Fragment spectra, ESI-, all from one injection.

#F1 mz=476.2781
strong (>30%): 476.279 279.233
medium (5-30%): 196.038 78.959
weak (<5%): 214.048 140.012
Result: lysophosphatidylethanolamine; LPE 18:2; C23H44NO7P; [M-H]-.
Fragment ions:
  78.959 O3P-
  196.038 C5H11NO5P-
  279.233 C18H31O2- (loss of C5H12NO5P)
  476.279 C23H43NO7P- (precursor)

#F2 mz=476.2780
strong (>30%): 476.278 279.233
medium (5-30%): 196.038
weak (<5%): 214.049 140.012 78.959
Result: lysophosphatidylethanolamine; LPE 18:2; C23H44NO7P; [M-H]-.
Fragment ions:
  78.959 O3P-
  196.038 C5H11NO5P-
  279.233 C18H31O2- (loss of C5H12NO5P)
  476.278 C23H43NO7P- (precursor)

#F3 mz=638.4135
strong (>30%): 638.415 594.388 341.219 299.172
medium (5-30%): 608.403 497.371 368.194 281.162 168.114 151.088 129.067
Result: Likely formula C32H57N5O8 ([M-H]-, ion C32H56N5O8-).
Fragment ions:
  129.067 C5H9N2O2-
  151.088 C8H11N2O-
  168.114 C8H14N3O-
  281.162 C13H21N4O3-
  299.172 C13H23N4O4-
  341.219 C16H29N4O4-
  368.194 C16H26N5O5-
  497.371 C26H49N4O5- (loss of C6H7NO3)
  594.388 C30H52N5O7- (loss of C2H4O)
  608.403 C31H54N5O7- (loss of CH2O)
  638.415 C32H56N5O8- (precursor)

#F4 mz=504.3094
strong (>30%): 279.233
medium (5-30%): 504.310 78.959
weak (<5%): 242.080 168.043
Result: Likely formula C25H48NO7P ([M-H]-, ion C25H47NO7P-). Class: Glycerophospholipids.
Structure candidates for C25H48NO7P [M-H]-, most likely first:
  13% CCCCCC=CCC=CCCCCCCCC(=O)OCC(O)COP(=O)(O)OCCN(C)C (in silico)
  13% CCCCCC=CCC=CCCCCCCCC(=O)OC(CO)COP(=O)(O)OCCN(C)C
  74% not listed
Fragment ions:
  78.959 O3P-
  279.233 C18H31O2-
  504.310 C25H47NO7P- (precursor)

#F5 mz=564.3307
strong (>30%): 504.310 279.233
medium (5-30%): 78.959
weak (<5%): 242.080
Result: Likely formula C26H50NO7P ([M+HCOO]-, ion C27H51NO9P-). Class: Glycerophospholipids.
Fragment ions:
  78.959 O3P-
  279.233 C18H31O2-
  504.310 C25H47NO7P- (loss of C2H4O2)

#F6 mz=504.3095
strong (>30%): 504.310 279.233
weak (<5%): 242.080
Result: Likely formula C25H48NO7P ([M-H]-, ion C25H47NO7P-). Class: Glycerophospholipids.
Structure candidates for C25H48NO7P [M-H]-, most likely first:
  13% CCCCCC=CCC=CCCCCCCCC(=O)OCC(O)COP(=O)(O)OCCN(C)C (in silico)
  13% CCCCCC=CCC=CCCCCCCCC(=O)OC(CO)COP(=O)(O)OCCN(C)C
  74% not listed
Fragment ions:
  279.233 C18H31O2-
  504.310 C25H47NO7P- (precursor)

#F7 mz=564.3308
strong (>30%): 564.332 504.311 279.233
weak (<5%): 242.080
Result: Level 3: LPC 18:2 | C26H50NO7P | [M+HCOO]-.
Fragment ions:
  279.233 C18H31O2-
  504.311 C25H47NO7P- (loss of C2H4O2)
  564.332 C27H51NO9P- (precursor)

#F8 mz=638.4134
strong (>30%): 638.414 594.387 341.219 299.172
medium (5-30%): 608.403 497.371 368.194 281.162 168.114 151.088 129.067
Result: Likely formula C32H57N5O8 ([M-H]-, ion C32H56N5O8-).
Fragment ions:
  129.067 C5H9N2O2-
  151.088 C8H11N2O-
  168.114 C8H14N3O-
  281.162 C13H21N4O3-
  299.172 C13H23N4O4-
  368.194 C16H26N5O5-
  497.371 C26H49N4O5- (loss of C6H7NO3)
  594.387 C30H52N5O7- (loss of C2H4O)
  608.403 C31H54N5O7- (loss of CH2O)
  638.414 C32H56N5O8- (precursor)

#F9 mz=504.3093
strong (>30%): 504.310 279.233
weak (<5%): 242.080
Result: Likely formula C25H48NO7P ([M-H]-, ion C25H47NO7P-). Class: Glycerophospholipids.
Structure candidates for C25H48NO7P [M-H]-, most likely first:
  13% CCCCCC=CCC=CCCCCCCCC(=O)OCC(O)COP(=O)(O)OCCN(C)C (in silico)
  13% CCCCCC=CCC=CCCCCCCCC(=O)OC(CO)COP(=O)(O)OCCN(C)C
  74% not listed
Fragment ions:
  279.233 C18H31O2-
  504.310 C25H47NO7P- (precursor)

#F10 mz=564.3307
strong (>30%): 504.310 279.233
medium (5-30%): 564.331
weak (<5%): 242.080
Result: Likely formula C26H50NO7P ([M+HCOO]-, ion C27H51NO9P-). Class: Glycerophospholipids.
Fragment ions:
  279.233 C18H31O2-
  504.310 C25H47NO7P- (loss of C2H4O2)
  564.331 C27H51NO9P- (precursor)

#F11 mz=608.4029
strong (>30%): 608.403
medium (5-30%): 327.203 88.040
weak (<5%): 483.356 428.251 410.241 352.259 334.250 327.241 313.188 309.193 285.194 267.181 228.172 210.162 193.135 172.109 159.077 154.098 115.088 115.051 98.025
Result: Likely formula C31H55N5O7 ([M-H]-, ion C31H54N5O7-). Class: Peptidomimetics.
Structure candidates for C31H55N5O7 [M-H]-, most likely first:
  6% CCCCCCCCCC1CC(O)=NCC(O)=NC(C(C)C)C(O)=NC(CC(C)C)C(O)=NC(C)C(O)=NC(C)C(=O)O1
  4% CCCCCCCC(C)C1CC(=O)NCC(=O)NC(C(C)C)C(=O)NC(CC(C)C)C(=O)NC(C)C(=O)NC(C)C(=O)O1 (in silico)
  90% not listed
Fragment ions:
  88.040 C3H6NO2-
  98.025 C4H4NO2-
  115.051 C4H7N2O2-
  115.088 C5H11N2O-
  154.098 C7H12N3O-
  159.077 C6H11N2O3-
  172.109 C7H14N3O2-
  193.135 C11H17N2O-
  210.162 C11H20N3O-
  228.172 C11H22N3O2-
  267.181 C12H27O6-
  285.194 C13H25N4O3-
  313.188 C14H25N4O4-
  327.203 C15H27N4O4-
  327.241 C16H31N4O3-
  334.250 C19H32N3O2-
  410.241 C19H32N5O5- (loss of C12H22O2)
  428.251 C19H34N5O6- (loss of C12H20O)
  483.356 C25H47N4O5- (loss of C6H7NO2)
  608.403 C31H54N5O7- (precursor)

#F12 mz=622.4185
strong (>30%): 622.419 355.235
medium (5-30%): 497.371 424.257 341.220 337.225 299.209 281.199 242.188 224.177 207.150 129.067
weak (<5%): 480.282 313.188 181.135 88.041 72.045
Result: Likely formula C32H57N5O7 ([M-H]-, ion C32H56N5O7-). Class: Peptidomimetics.
Fragment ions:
  129.067 C5H9N2O2-
  207.150 C12H19N2O-
  224.177 C12H22N3O-
  242.188 C12H24N3O2-
  281.199 C14H25N4O2-
  299.209 C14H27N4O3-
  337.225 C17H29N4O3-
  341.220 C16H29N4O4-
  355.235 C17H31N4O4-
  424.257 C20H34N5O5- (loss of C12H22O2)
  497.371 C26H49N4O5- (loss of C6H7NO2)
  622.419 C32H56N5O7- (precursor)

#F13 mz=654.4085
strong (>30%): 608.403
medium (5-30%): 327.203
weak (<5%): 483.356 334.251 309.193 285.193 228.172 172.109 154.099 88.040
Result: Ion formula C32H56N5O9-; adduct and structure open. Class: Peptidomimetics.
Fragment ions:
  88.040 C3H6NO2-
  608.403 C31H54N5O7- (loss of CH2O2)

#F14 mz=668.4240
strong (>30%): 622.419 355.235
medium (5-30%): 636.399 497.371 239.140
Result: Ion formula C33H58N5O9-; adduct and structure open.
Fragment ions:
  239.140 C12H19N2O3-
  355.235 C17H31N4O4-
  622.419 C32H56N5O7- (loss of CH2O2)
  636.399 C32H54N5O8- (loss of CH4O)

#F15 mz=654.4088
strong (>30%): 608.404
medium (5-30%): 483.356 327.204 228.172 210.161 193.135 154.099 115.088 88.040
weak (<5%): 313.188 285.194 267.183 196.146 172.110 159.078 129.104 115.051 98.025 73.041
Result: Ion formula C32H56N5O9-; adduct and structure open. Class: Peptidomimetics.
Fragment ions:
  88.040 C3H6NO2-
  115.088 C5H11N2O-
  154.099 C7H12N3O-
  193.135 C11H17N2O-
  210.161 C11H20N3O-
  228.172 C11H22N3O2-
  267.183 C13H23N4O2-
  313.188 C14H25N4O4-
  327.204 C15H27N4O4-
  483.356 C25H47N4O5- (loss of C7H9NO4)
  608.404 C31H54N5O7- (loss of CH2O2)

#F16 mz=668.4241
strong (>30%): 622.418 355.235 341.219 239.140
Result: Ion formula C33H58N5O9-; adduct and structure open.
Fragment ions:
  239.140 C12H19N2O3-
  341.219 C16H29N4O4-
  355.235 C17H31N4O4-
  622.418 C32H56N5O7- (loss of CH2O2)

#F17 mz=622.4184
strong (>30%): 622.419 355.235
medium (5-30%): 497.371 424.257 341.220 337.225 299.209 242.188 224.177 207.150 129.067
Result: Likely formula C32H57N5O7 ([M-H]-, ion C32H56N5O7-). Class: Peptidomimetics.
Fragment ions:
  129.067 C5H9N2O2-
  207.150 C12H19N2O-
  224.177 C12H22N3O-
  242.188 C12H24N3O2-
  299.209 C14H27N4O3-
  337.225 C17H29N4O3-
  341.220 C16H29N4O4-
  355.235 C17H31N4O4-
  424.257 C20H34N5O5- (loss of C12H22O2)
  497.371 C26H49N4O5- (loss of C6H7NO2)
  622.419 C32H56N5O7- (precursor)

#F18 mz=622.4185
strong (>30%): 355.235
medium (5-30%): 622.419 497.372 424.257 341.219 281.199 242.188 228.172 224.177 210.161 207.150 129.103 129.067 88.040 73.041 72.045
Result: Likely formula C32H57N5O7 ([M-H]-, ion C32H56N5O7-). Class: Peptidomimetics.
Fragment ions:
  72.045 C3H6NO-
  73.041 C2H5N2O-
  88.040 C3H6NO2-
  129.067 C5H9N2O2-
  129.103 C6H13N2O-
  207.150 C12H19N2O-
  210.161 C11H20N3O-
  224.177 C12H22N3O-
  228.172 C11H22N3O2-
  242.188 C12H24N3O2-
  281.199 C14H25N4O2-
  341.219 C16H29N4O4-
  355.235 C17H31N4O4-
  424.257 C20H34N5O5- (loss of C12H22O2)
  497.372 C26H49N4O5- (loss of C6H7NO2)
  622.419 C32H56N5O7- (precursor)

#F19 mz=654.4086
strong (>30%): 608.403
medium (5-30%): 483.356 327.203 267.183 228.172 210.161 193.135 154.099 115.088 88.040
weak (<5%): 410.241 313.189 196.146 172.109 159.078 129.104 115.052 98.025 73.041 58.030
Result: Ion formula C32H56N5O9-; adduct and structure open. Class: Peptidomimetics.
Fragment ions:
  88.040 C3H6NO2-
  115.088 C5H11N2O-
  154.099 C7H12N3O-
  172.109 C7H14N3O2-
  193.135 C11H17N2O-
  210.161 C11H20N3O-
  228.172 C11H22N3O2-
  267.183 C13H23N4O2-
  483.356 C25H47N4O5- (loss of C7H9NO4)
  608.403 C31H54N5O7- (loss of CH2O2)

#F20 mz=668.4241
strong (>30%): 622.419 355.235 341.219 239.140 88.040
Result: Ion formula C33H58N5O9-; adduct and structure open.
Fragment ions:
  88.040 C3H6NO2-
  239.140 C12H19N2O3-
  355.235 C17H31N4O4-
  622.419 C32H56N5O7- (loss of CH2O2)

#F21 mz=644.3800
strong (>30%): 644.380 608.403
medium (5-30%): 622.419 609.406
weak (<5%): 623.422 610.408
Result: Likely formula C31H55N5O7 ([M+Cl]-, ion C31H55ClN5O7-). This ion alone may not settle the call.
Fragment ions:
  608.403 C31H54N5O7- (loss of HCl)
  644.380 C31H55ClN5O7- (precursor)

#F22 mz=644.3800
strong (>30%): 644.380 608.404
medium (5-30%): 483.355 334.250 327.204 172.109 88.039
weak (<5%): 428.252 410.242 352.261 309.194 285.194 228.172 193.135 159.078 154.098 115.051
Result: Likely formula C31H55N5O7 ([M+Cl]-, ion C31H55ClN5O7-). Class: Peptidomimetics.
Fragment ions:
  172.109 C7H14N3O2-
  228.172 C11H22N3O2-
  285.194 C13H25N4O3-
  309.194 C15H25N4O3-
  327.204 C15H27N4O4-
  334.250 C19H32N3O2-
  483.355 C25H47N4O5- (loss of C6H8ClNO2)
  608.404 C31H54N5O7- (loss of HCl)
  644.380 C31H55ClN5O7- (precursor)

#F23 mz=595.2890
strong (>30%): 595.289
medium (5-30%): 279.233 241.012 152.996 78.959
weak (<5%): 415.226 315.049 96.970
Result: [M-H]- of LPI 18:2, C27H49O12P (rule-based lipid annotation).
Fragment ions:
  78.959 O3P-
  96.970 H2O4P-
  152.996 C3H6O5P-
  241.012 C6H10O8P-
  279.233 C18H31O2-
  315.049 C9H16O10P-
  415.226 C21H36O6P- (loss of C6H12O6)
  595.289 C27H48O12P- (precursor)

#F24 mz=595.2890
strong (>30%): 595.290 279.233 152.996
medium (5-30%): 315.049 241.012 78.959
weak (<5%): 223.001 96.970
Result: Lipid: LPI 18:2 (C27H49O12P, [M-H]-).
Fragment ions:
  78.959 O3P-
  96.970 H2O4P-
  152.996 C3H6O5P-
  223.001 C6H8O7P-
  241.012 C6H10O8P-
  279.233 C18H31O2-
  315.049 C9H16O10P-
  595.290 C27H48O12P- (precursor)

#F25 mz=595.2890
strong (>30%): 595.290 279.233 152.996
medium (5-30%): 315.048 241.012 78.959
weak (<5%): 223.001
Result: Level 3: LPI 18:2 | C27H49O12P | [M-H]-. The chain is known only by its carbons and double bonds.
Fragment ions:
  78.959 O3P-
  152.996 C3H6O5P-
  223.001 C6H8O7P-
  241.012 C6H10O8P-
  279.233 C18H31O2-
  315.048 C9H16O10P-
  595.290 C27H48O12P- (precursor)
